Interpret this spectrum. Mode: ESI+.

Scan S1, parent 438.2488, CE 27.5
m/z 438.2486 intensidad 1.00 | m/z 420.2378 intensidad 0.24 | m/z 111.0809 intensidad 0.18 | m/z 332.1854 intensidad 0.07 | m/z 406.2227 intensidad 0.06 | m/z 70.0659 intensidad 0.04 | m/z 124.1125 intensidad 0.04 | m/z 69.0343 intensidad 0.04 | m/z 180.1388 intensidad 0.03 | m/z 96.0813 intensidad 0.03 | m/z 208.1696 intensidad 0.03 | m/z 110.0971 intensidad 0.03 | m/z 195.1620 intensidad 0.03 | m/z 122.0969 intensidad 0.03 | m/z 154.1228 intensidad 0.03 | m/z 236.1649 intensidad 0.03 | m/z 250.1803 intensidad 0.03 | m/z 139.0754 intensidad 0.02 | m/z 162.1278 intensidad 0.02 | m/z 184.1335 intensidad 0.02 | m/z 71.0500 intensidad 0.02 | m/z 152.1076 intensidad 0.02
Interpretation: Fragments: 420.2378 C23H34NO6+, 406.2227 C22H32NO6+, 332.1854 C19H26NO4+, 124.1125 C8H14N+, 111.0809 C7H11O+, 70.0659 C4H8N+. Likely formula C23H35NO7 ([M+H]+, ion C23H36NO7+). (p = 0.89).

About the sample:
Study organism: Stemona japonica
MS platform: Q Exactive
Study: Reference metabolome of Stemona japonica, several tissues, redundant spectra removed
